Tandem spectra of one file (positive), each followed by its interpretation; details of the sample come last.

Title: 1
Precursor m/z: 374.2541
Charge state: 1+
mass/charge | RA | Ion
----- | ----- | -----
95.085 | 5.72 | C7H11+
121.101 | 5.27 | C9H13+
145.101 | 4.88 | C11H13+
159.117 | 6.87 | C12H15+
173.132 | 7.57 | C13H17+
187.148 | 8.25 | C14H19+
197.133 | 9.71 | C15H17+
201.127 | 7.15 | C14H17O+
215.143 | 30.08 | 
233.154 | 31.27 | 
243.138 | 30.86 | C16H19O2+
247.169 | 10.13 | C16H23O2+
261.148 | 46.66 | C16H21O3+
265.180 | 31.86 | C16H25O3+
275.164 | 19.08 | C17H23O3+ loss of C2H13NO3
293.175 | 100.00 | C17H25O4+ loss of C2H11NO2
325.203 | 10.36 | 
343.212 | 6.72 | C18H31O6+ loss of CH5N
Assignment: C19H36NO6+; most likely C19H32O6 as [M+NH4]+. No structure assigned. (p = 0.99). Eluted at 615 s.

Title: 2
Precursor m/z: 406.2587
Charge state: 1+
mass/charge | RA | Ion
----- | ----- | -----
81.070 | 33.69 | C6H9+
93.070 | 33.81 | C7H9+
95.086 | 69.87 | C7H11+
105.070 | 29.98 | C8H9+
107.086 | 44.09 | C8H11+
109.101 | 63.33 | C8H13+
118.050 | 42.16 | C4H8NO3+
119.086 | 41.43 | C9H11+
121.101 | 39.75 | C9H13+
133.101 | 41.77 | C10H13+
135.117 | 26.78 | C10H15+
147.117 | 37.72 | C11H15+
175.148 | 43.04 | C13H19+
246.221 | 30.66 | C17H28N+
306.243 | 33.81 | C19H32NO2+
346.239 | 28.10 | C21H32NO3+ loss of C2H4O2
388.250 | 38.53 | C23H34NO4+ loss of H2O
406.260 | 100.00 | precursor
Assignment: The ion is C23H36NO5+. (p = 1.00). Eluted at 612 s.

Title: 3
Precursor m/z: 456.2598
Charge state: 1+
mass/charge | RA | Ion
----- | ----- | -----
95.086 | 19.15 | C7H11+
96.081 | 100.00 | 
107.085 | 19.64 | C8H11+
119.086 | 18.95 | C9H11+
121.101 | 20.69 | C9H13+
133.101 | 20.56 | C10H13+
255.138 | 22.02 | 
269.153 | 20.34 | 
297.148 | 19.38 | 
329.175 | 33.50 | C20H25O4+
343.190 | 19.53 | C21H27O4+
347.185 | 18.91 | C20H27O5+
357.167 | 21.53 | 
361.201 | 24.95 | C21H29O5+ loss of C2H9NO3
375.181 | 23.85 | C21H27O6+ loss of C2H11NO2
389.196 | 36.21 | C22H29O6+ loss of CH9NO2
407.212 | 36.72 | 
421.226 | 19.24 | 
Assignment: The ion is C23H38NO8+. (p = 1.00). Eluted at 570 s.

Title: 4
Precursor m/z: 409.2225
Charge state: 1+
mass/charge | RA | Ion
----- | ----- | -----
107.085 | 65.28 | C8H11+
119.086 | 77.98 | C9H11+
121.101 | 80.81 | C9H13+
133.101 | 65.14 | C10H13+
135.080 | 59.86 | C9H11O+
145.101 | 56.93 | C11H13+
147.080 | 57.42 | C10H11O+
171.117 | 85.16 | C13H15+
175.112 | 63.72 | C12H15O+
217.122 | 64.26 | C14H17O2+
229.123 | 59.08 | C15H17O2+
257.154 | 65.14 | C17H21O2+
271.169 | 60.99 | C18H23O2+
285.148 | 59.42 | 
299.164 | 56.84 | C19H23O3+
303.158 | 100.00 | C18H23O4+
331.191 | 69.68 | C20H27O4+ loss of C2H6O3
409.221 | 78.12 | precursor
Assignment: The ion is C22H33O7+. (p = 0.91). Eluted at 574 s.

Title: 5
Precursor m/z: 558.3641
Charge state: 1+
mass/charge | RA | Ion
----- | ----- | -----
93.070 | 12.00 | C7H9+
107.086 | 16.82 | C8H11+
119.086 | 13.43 | C9H11+
131.086 | 12.98 | C10H11+
135.080 | 13.99 | C9H11O+
377.248 | 13.84 | 
395.260 | 17.08 | C26H35O3+
405.243 | 34.03 | 
409.274 | 13.43 | C27H37O3+
413.272 | 11.91 | 
423.254 | 52.10 | 
427.285 | 18.21 | C27H39O4+
437.268 | 43.36 | 
441.264 | 22.28 | C27H37O5+
455.279 | 100.00 | C28H39O5+
473.290 | 89.01 | C28H41O6+ loss of CH11NO3
491.302 | 29.32 | C28H43O7+ loss of CH9NO2
505.317 | 19.59 | C29H45O7+ loss of 2 H2O + NH3
Assignment: C29H52NO9+; most likely C29H48O9 as [M+NH4]+. No structure assigned. (p = 0.95). Eluted at 577 s.

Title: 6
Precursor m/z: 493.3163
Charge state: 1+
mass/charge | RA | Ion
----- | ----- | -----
81.070 | 74.02 | C6H9+
93.070 | 67.68 | C7H9+
95.049 | 61.23 | C6H7O+
95.086 | 84.67 | C7H11+
105.070 | 50.20 | C8H9+
107.085 | 89.75 | C8H11+
109.065 | 48.54 | C7H9O+
109.101 | 100.00 | C8H13+
119.085 | 70.12 | C9H11+
121.065 | 43.41 | C8H9O+
121.101 | 74.22 | C9H13+
123.117 | 51.81 | 
133.101 | 69.14 | C10H13+
145.101 | 73.54 | C11H13+
147.117 | 42.33 | C11H15+
159.117 | 69.48 | C12H15+
193.159 | 74.37 | 
493.316 | 65.72 | precursor
Assignment: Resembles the [M+H]+ spectrum of Ergosta-7,24(28)-dien-6-one, 2,3,14,20,22-pentahydroxy-, (2beta,3beta,5beta,22R)- (C=C(CC(O)C(C)(O)C1CCC2(O)C3=CC(=O)C4CC(O)C(O)CC4(C)C3CCC12C)C(C)C, m/z 477.3211); the precursor differs by +O. Ion C28H45O7+, neutral C28H44O7. Treat the relationship as a lead only. Eluted at 613 s.

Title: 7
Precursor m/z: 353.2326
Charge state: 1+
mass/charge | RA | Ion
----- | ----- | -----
81.070 | 69.63 | C6H9+
93.070 | 57.23 | C7H9+
95.086 | 94.78 | C7H11+
105.070 | 52.64 | C8H9+
107.086 | 85.99 | C8H11+
109.101 | 100.00 | C8H13+
119.086 | 62.35 | C9H11+
121.101 | 67.87 | C9H13+
123.117 | 47.90 | C9H15+
133.101 | 58.35 | C10H13+
137.096 | 42.48 | C9H13O+
145.101 | 54.39 | C11H13+
147.117 | 43.53 | C11H15+
159.117 | 44.12 | C12H15+
173.133 | 44.85 | C13H17+
191.143 | 86.38 | C13H19O+
303.231 | 43.92 | 
321.243 | 51.66 | 
Assignment: The ion is C20H33O5+. (p = 0.99). Eluted at 617 s.

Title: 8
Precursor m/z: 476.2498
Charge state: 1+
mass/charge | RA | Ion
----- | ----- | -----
101.060 | 15.05 | C5H9O2+
115.039 | 11.16 | C5H7O3+
119.086 | 7.75 | C9H11+
133.101 | 16.49 | C10H13+
143.086 | 7.70 | C11H11+
157.101 | 9.43 | C12H13+
161.096 | 19.76 | C11H13O+
175.112 | 34.33 | C12H15O+
185.096 | 8.01 | C13H13O+
193.122 | 8.25 | C12H17O2+
203.107 | 100.00 | C13H15O2+
207.138 | 34.91 | C13H19O2+
211.133 | 9.03 | C12H19O3+
217.122 | 8.56 | C14H17O2+
221.117 | 17.46 | C13H17O3+
235.133 | 95.65 | C14H19O3+
239.127 | 16.67 | 
253.143 | 73.24 | C14H21O4+
Assignment: C22H38NO10+; most likely C22H34O10 as [M+NH4]+. No structure assigned. (p = 0.97). Eluted at 518 s.

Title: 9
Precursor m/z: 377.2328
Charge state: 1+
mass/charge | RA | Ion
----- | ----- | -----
95.085 | 80.13 | C7H11+
105.070 | 67.69 | C8H9+
107.086 | 87.91 | C8H11+
109.065 | 82.11 | C7H9O+
109.101 | 90.44 | C8H13+
119.086 | 100.00 | C9H11+
133.101 | 70.76 | C10H13+
145.101 | 91.92 | C11H13+
147.117 | 76.11 | C11H15+
157.101 | 69.87 | C12H13+
159.117 | 75.82 | C12H15+
163.112 | 82.36 | C11H15O+
171.117 | 82.66 | C13H15+
183.116 | 69.43 | C14H15+
291.196 | 76.07 | C18H27O3+ loss of C4H6O2
345.169 | 68.19 | 
345.206 | 77.85 | C21H29O4+ loss of CH4O
377.231 | 93.06 | precursor
Assignment: The ion is C22H33O5+. (p = 0.99). Eluted at 601 s.

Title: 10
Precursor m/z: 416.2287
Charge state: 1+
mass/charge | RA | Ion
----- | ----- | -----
127.075 | 37.50 | C7H11O2+
155.070 | 36.25 | C8H11O3+
173.096 | 32.25 | C12H13O+
187.112 | 32.03 | C13H15O+
201.039 | 100.00 | C8H9O6+
201.091 | 42.55 | C13H13O2+
215.107 | 64.50 | C14H15O2+
233.116 | 31.01 | 
243.102 | 63.38 | 
247.132 | 45.97 | 
257.117 | 31.27 | 
271.097 | 31.47 | 
275.128 | 82.76 | 
289.143 | 32.06 | C17H21O4+
303.122 | 71.09 | C17H19O5+
307.154 | 53.17 | C17H23O5+
335.149 | 61.52 | C18H23O6+ loss of C2H11NO2
367.175 | 38.11 | C19H27O7+ loss of CH7NO
Assignment: C20H34NO8+; most likely C20H30O8 as [M+NH4]+. No structure assigned. (p = 0.95). Eluted at 568 s.

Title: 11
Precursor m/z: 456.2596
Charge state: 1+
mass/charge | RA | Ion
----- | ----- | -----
95.085 | 33.69 | C7H11+
107.086 | 39.23 | C8H11+
135.080 | 33.74 | C9H11O+
241.122 | 31.86 | C16H17O2+
255.138 | 37.77 | 
265.122 | 34.16 | 
269.152 | 33.59 | 
283.133 | 58.69 | 
297.148 | 40.26 | 
311.127 | 49.49 | 
315.159 | 72.56 | 
329.175 | 33.45 | C20H25O4+
343.154 | 83.15 | C20H23O5+
347.185 | 35.28 | C20H27O5+
357.169 | 33.89 | C21H25O5+ loss of C2H13NO3
375.180 | 100.00 | C21H27O6+ loss of C2H11NO2
389.192 | 38.04 | 
407.205 | 56.49 | C22H31O7+ loss of CH7NO
Assignment: C23H38NO8+; most likely C23H34O8 as [M+NH4]+. No structure assigned. (p = 0.95). Eluted at 593 s.

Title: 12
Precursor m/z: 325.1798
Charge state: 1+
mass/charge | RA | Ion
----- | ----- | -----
81.070 | 10.42 | C6H9+
93.070 | 9.52 | C7H9+
95.085 | 14.75 | C7H11+
105.070 | 11.60 | C8H9+
107.085 | 15.66 | C8H11+
119.086 | 14.58 | C9H11+
121.101 | 13.70 | C9H13+
133.101 | 11.99 | C10H13+
145.101 | 11.09 | C11H13+
159.117 | 10.82 | C12H15+
173.132 | 12.70 | C13H17+
187.112 | 9.97 | C13H15O+
219.138 | 17.18 | C14H19O2+
233.153 | 9.35 | C15H21O2+ loss of C6H4O
247.169 | 10.51 | 
275.164 | 10.39 | C17H23O3+ loss of C4H2
275.200 | 13.59 | 
325.179 | 100.00 | precursor
Assignment: The ion is C21H25O3+. May be an in-source fragment. (p = 0.94). Eluted at 592 s.

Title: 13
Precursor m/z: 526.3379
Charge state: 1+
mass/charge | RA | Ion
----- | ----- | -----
81.070 | 19.45 | C6H9+
93.070 | 19.79 | C7H9+
95.086 | 18.03 | C7H11+
107.086 | 23.58 | C8H11+
119.086 | 23.46 | C9H11+
123.081 | 16.59 | C8H11O+
131.085 | 16.72 | C10H11+
133.101 | 17.98 | C10H13+
135.080 | 23.19 | C9H11O+
395.259 | 15.61 | C26H35O3+
405.243 | 36.47 | 
423.254 | 54.39 | C27H35O4+
437.269 | 44.51 | C28H37O4+ loss of H11NO4
441.266 | 34.79 | 
455.280 | 96.44 | C28H39O5+ loss of H9NO3
473.291 | 100.00 | C28H41O6+ loss of 2 H2O + NH3
491.303 | 64.16 | 
509.312 | 30.15 | C28H45O8+ loss of NH3
Assignment: C28H48NO8+; most likely C28H44O8 as [M+NH4]+. No structure assigned. (p = 0.99). Eluted at 583 s.

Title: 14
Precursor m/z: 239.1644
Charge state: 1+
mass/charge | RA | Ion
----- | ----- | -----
95.086 | 18.05 | C7H11+
105.070 | 21.36 | C8H9+
107.086 | 17.85 | C8H11+
109.101 | 19.65 | C8H13+
119.086 | 38.13 | C9H11+
133.101 | 24.28 | C10H13+
137.096 | 16.87 | C9H13O+
147.080 | 23.28 | 
147.117 | 19.69 | C11H15+ loss of C3H8O3
161.096 | 19.25 | 
161.133 | 25.29 | C12H17+ loss of C2H6O3
165.091 | 22.01 | C10H13O2+ loss of C4H10O
165.127 | 23.65 | C11H17O+ loss of C3H6O2
179.107 | 30.08 | C11H15O2+ loss of C3H8O
179.143 | 46.58 | C12H19O+ loss of C2H4O2
207.103 | 18.13 | 
207.138 | 100.00 | C13H19O2+ loss of CH4O
239.163 | 23.11 | precursor
Assignment: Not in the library, but it fragments like Methyl jasmonate (CCC=CCC1C(=O)CCC1CC(=O)OC) offset by +14.0157 = +CH2. Ion C14H23O3+, neutral C14H22O3. The formula is firmer than the structure. Eluted at 566 s.

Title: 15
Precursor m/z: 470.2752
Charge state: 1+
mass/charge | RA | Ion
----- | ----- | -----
81.070 | 70.56 | C6H9+
95.085 | 100.00 | C7H11+
105.070 | 61.91 | C8H9+
107.086 | 95.85 | C8H11+
109.101 | 63.67 | C8H13+
119.086 | 71.09 | C9H11+
121.101 | 68.70 | C9H13+
133.101 | 86.52 | C10H13+
135.081 | 64.55 | C9H11O+
145.101 | 70.65 | C11H13+
149.096 | 63.77 | C10H13O+
159.117 | 62.89 | C12H15+
161.096 | 73.63 | C11H13O+
179.107 | 60.45 | C11H15O2+
329.175 | 61.23 | 
343.190 | 70.90 | C21H27O4+
371.185 | 78.32 | C22H27O5+ loss of C2H13NO3
421.228 | 87.40 | 
Assignment: C24H40NO8+; most likely C24H36O8 as [M+NH4]+. No structure assigned. (p = 0.97). Eluted at 595 s.

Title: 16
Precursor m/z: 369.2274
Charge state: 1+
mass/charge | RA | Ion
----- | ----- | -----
95.086 | 15.62 | C7H11+
107.085 | 21.66 | C8H11+
135.080 | 25.07 | C9H11O+
167.107 | 23.96 | C10H15O2+
199.148 | 17.99 | C15H19+
209.133 | 23.19 | 
223.149 | 17.63 | C17H19+
227.143 | 30.71 | 
241.159 | 37.30 | C17H21O+
245.153 | 24.57 | 
251.143 | 33.62 | C18H19O+
259.169 | 43.48 | C17H23O2+
269.153 | 98.19 | C18H21O2+
273.185 | 15.01 | C18H25O2+ loss of C2H8O4
287.164 | 66.06 | C18H23O3+ loss of C2H10O3
291.195 | 26.78 | C18H27O3+ loss of C2H6O3
301.179 | 18.69 | C19H25O3+ loss of CH8O3
319.190 | 100.00 | C19H27O4+ loss of CH6O2
Assignment: C20H33O6+; most likely C20H32O6 as [M+H]+. No structure assigned. (p = 0.94). Eluted at 578 s.

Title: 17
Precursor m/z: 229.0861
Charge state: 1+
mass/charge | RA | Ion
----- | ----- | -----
81.070 | 23.03 | C6H9+
83.086 | 2.67 | 
85.065 | 13.45 | 
93.070 | 2.98 | 
95.086 | 55.37 | 
105.034 | 42.48 | C7H5O+
105.070 | 2.55 | 
109.101 | 14.73 | 
119.086 | 4.42 | 
133.101 | 2.77 | 
151.039 | 100.00 | C8H7O3+ loss of C6H6
151.148 | 32.47 | 
161.133 | 13.13 | 
179.143 | 10.86 | 
197.154 | 6.82 | 
211.111 | 3.54 | 
215.164 | 10.21 | 
229.086 | 82.23 | precursor
Assignment: C14H13O3+; most likely C14H12O3 as [M+H]+. No structure assigned. Likely class: Benzene and substituted derivatives. (p = 0.99). Eluted at 599 s.

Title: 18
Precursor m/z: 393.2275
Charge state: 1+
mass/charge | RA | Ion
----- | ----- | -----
81.070 | 34.74 | C6H9+
95.086 | 35.11 | C7H11+
107.086 | 45.39 | C8H11+
109.101 | 33.86 | C8H13+
119.086 | 41.89 | C9H11+
121.101 | 35.64 | C9H13+
145.101 | 43.38 | C11H13+
157.101 | 38.96 | C12H13+
159.117 | 41.02 | C12H15+
171.117 | 42.77 | C13H15+
173.096 | 33.35 | C12H13O+
283.169 | 56.35 | C19H23O2+
301.179 | 36.89 | C19H25O3+ loss of C3H8O3
315.195 | 100.00 | C20H27O3+ loss of C2H6O3
343.191 | 58.98 | C21H27O4+ loss of CH6O2
361.201 | 52.98 | C21H29O5+ loss of CH4O
375.217 | 40.80 | C22H31O5+ loss of H2O
393.227 | 32.86 | precursor
Assignment: The ion is C22H33O6+. (p = 1.00). Eluted at 593 s.

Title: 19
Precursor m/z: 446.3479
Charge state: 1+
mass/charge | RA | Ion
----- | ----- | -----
81.070 | 21.05 | C6H9+
93.070 | 18.87 | C7H9+
95.086 | 29.84 | C7H11+
105.070 | 18.31 | C8H9+
107.085 | 20.07 | C8H11+
109.101 | 23.93 | C8H13+
119.085 | 21.35 | C9H11+
121.101 | 18.26 | C9H13+
133.101 | 28.79 | C10H13+
145.101 | 19.86 | C11H13+
155.025 | 16.40 | 
161.096 | 18.25 | C11H13O+
171.116 | 16.73 | C13H15+
236.149 | 93.44 | C10H22NO5+
255.139 | 19.95 | 
287.164 | 16.56 | 
428.337 | 37.81 | C24H46NO5+ loss of H2O
446.347 | 100.00 | precursor
Assignment: lyso-DGTS or lyso-DGTA betaine lipid; LDGTS 14:0; C24H47NO6; [M+H]+. Eluted at 602 s.

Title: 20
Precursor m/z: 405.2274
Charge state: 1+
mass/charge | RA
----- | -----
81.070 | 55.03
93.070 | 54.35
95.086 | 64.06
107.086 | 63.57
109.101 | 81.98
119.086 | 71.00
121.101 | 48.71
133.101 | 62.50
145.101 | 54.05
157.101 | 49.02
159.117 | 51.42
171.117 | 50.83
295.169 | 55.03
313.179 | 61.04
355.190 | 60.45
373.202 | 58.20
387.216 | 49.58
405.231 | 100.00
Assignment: Unassigned. Eluted at 593 s.

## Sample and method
Source given for the study: environmental samples
Mass spectrometer: Q Exactive
Run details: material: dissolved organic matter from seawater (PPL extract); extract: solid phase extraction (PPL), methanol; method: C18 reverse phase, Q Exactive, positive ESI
Study: Lab ETNP 2017 and 2018
Tags: DOM, marine metabolomes
